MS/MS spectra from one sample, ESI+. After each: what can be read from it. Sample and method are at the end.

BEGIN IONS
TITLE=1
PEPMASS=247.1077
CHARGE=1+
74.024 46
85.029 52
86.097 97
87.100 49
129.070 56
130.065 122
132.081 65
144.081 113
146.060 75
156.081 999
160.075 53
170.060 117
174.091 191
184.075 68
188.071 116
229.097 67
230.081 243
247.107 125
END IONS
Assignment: Likely formula C13H14N2O3 ([M+H]+, ion C13H15N2O3+). Estimated probability 0.94. RT 1.0 min.
Fragment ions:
74.024 = C2H4NO2+
85.029 = C4H5O2+
129.070 = C10H9+
130.065 = C9H8N+
132.081 = C9H10N+
144.081 = C10H10N+
146.060 = C9H8NO+
156.081 = C11H10N+
160.075 = C10H10NO+
170.060 = C11H8NO+
174.091 = C11H12NO+
184.075 = C12H10NO+
188.071 = C11H10NO2+
229.097 = C13H13N2O2+
230.081 = C13H12NO3+
247.107 = precursor
Ranked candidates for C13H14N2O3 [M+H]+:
O=C(O)C1Cc2c([nH]c3ccccc23)C(CO)N1 0.43
2-amino-5-(1H-indol-3-yl)-4-oxopentanoic acid, NC(CC(=O)Cc1c[nH]c2ccccc12)C(=O)O 0.04
none of these 0.53

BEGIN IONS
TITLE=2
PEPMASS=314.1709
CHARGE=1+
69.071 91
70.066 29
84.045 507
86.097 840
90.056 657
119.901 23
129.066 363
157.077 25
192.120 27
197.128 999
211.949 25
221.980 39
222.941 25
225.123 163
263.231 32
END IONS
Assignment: Composition C14H24N3O5+; not identified further. Estimated probability 1.00. RT 1.0 min.
Fragment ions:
69.071 = C5H9+
84.045 = C4H6NO+
86.097 = C5H12N+
90.056 = C3H8NO2+
129.066 = C5H9N2O2+
197.128 = C10H17N2O2+
225.123 = C11H17N2O3+

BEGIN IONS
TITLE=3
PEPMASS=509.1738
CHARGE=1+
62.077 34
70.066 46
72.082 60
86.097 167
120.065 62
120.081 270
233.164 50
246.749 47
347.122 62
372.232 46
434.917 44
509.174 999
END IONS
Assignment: Composition C21H30N2NaO11+; not identified further. Another ion of the same compound would help confirm this. Estimated probability 0.92. RT 1.1 min.
Fragment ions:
70.066 = C4H8N+
72.082 = C4H10N+
86.097 = C5H12N+
120.065 = C4H10NO3+
120.081 = C8H10N+
347.122 = C15H20N2NaO6+
509.174 = precursor

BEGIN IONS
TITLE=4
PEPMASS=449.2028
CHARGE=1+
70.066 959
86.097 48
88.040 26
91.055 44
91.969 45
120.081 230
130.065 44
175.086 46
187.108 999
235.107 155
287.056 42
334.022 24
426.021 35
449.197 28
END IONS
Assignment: Likely formula C21H28N4O7 ([M+H]+, ion C21H29N4O7+). Estimated probability 1.00. RT 1.1 min.
Fragment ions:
70.066 = C4H8N+
86.097 = C5H12N+
91.055 = C7H7+
120.081 = C8H10N+
130.065 = C9H8N+
175.086 = C10H11N2O+
187.108 = C8H15N2O3+
235.107 = C12H15N2O3+
287.056 = C15H11O6+
Ranked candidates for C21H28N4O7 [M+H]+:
CC(NC(=O)C1CCCN1C(=O)C(Cc1ccccc1)NC(=O)C(N)CC(=O)O)C(=O)O (in silico) 0.23
none of these 0.77

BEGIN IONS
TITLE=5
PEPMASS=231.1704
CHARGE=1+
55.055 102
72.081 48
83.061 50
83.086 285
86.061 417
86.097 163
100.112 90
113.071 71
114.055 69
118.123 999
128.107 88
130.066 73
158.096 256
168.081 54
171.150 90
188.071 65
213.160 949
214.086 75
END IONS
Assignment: Likely formula C11H22N2O3 ([M+H]+, ion C11H23N2O3+). Likely class: Carboxylic acids and derivatives. Estimated probability 0.99. RT 1.1 min.
Fragment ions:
55.055 = C4H7+
72.081 = C4H10N+
83.061 = C4H7N2+
83.086 = C6H11+
86.061 = C4H8NO+
86.097 = C5H12N+
100.112 = C6H14N+
113.071 = C5H9N2O+
114.055 = C5H8NO2+
118.123 = C6H16NO+
128.107 = C7H14NO+
171.150 = C9H19N2O+
213.160 = C11H21N2O2+
Ranked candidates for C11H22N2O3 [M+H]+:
2-acetamido-N-(1-hydroxy-4-methylpentan-2-yl)propanamide, CC(=O)NC(C)C(=O)NC(CO)CC(C)C 0.06
2-acetamido-N-(1-hydroxy-4-methylpentan-3-yl)propanamide, CC(=O)NC(C)C(=O)NC(CCO)C(C)C 0.05
none of these 0.89

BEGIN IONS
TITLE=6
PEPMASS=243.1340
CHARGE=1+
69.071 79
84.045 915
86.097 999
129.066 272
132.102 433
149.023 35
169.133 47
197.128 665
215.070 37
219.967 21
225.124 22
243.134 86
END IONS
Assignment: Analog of Pyroglutamylvaline (CC(C)C(NC(=O)C1CCC(=O)N1)C(=O)O); mass difference +14.0157, +CH2. 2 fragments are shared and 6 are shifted. Formula C11H18N2O4, [M+H]+. Reads as one more CH2 (methylated form or homolog). The formula is firmer than the structure. RT 1.1 min.
Fragment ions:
69.071 = C5H9+
84.045 = C4H6NO+
86.097 = C5H12N+
129.066 = C5H9N2O2+
132.102 = C6H14NO2+
169.133 = C9H17N2O+
197.128 = C10H17N2O2+
225.124 = C11H17N2O3+
243.134 = precursor

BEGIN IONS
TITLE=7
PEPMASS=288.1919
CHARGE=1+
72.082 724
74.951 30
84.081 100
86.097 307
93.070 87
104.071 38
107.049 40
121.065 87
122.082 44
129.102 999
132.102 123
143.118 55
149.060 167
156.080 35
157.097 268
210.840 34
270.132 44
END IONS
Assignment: Likely formula C13H25N3O4 ([M+H]+, ion C13H26N3O4+). Likely class: Carboxylic acids and derivatives. Estimated probability 0.97. RT 1.1 min.
Fragment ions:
72.082 = C4H10N+
84.081 = C5H10N+
86.097 = C5H12N+
93.070 = C7H9+
121.065 = C8H9O+
122.082 = C4H12NO3+
129.102 = C6H13N2O+
132.102 = C6H14NO2+
143.118 = C7H15N2O+
149.060 = C9H9O2+
157.097 = C7H13N2O2+
Ranked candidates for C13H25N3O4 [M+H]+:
Gly-Val-Leu, CC(C)CC(NC(=O)C(NC(=O)CN)C(C)C)C(=O)O 0.32
Gly-Val-Ile, CCC(C)C(NC(=O)C(NC(=O)CN)C(C)C)C(=O)O 0.07
none of these 0.61

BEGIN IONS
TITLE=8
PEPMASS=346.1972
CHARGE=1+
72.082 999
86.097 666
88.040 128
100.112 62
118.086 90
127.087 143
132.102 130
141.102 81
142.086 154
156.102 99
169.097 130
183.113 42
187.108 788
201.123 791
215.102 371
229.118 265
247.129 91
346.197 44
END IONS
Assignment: Likely formula C15H27N3O6 ([M+H]+, ion C15H28N3O6+). Likely class: Polypeptides. Estimated probability 0.98. RT 1.1 min.
Fragment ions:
72.082 = C4H10N+
86.097 = C5H12N+
88.040 = C3H6NO2+
100.112 = C6H14N+
118.086 = C5H12NO2+
127.087 = C6H11N2O+
132.102 = C6H14NO2+
141.102 = C7H13N2O+
142.086 = C7H12NO2+
156.102 = C8H14NO2+
169.097 = C8H13N2O2+
183.113 = C9H15N2O2+
187.108 = C8H15N2O3+
201.123 = C9H17N2O3+
215.102 = C9H15N2O4+
229.118 = C10H17N2O4+
247.129 = C10H19N2O5+
346.197 = precursor
Ranked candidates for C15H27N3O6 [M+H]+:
Val-Asp-Ile, CCC(C)C(NC(=O)C(CC(=O)O)NC(=O)C(N)C(C)C)C(=O)O 0.09
Val-Asp-Leu, CC(C)CC(NC(=O)C(CC(=O)O)NC(=O)C(N)C(C)C)C(=O)O 0.07
none of these 0.84

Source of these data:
Instrument: Orbitrap
This injection: run type: pooled QC
MassIVE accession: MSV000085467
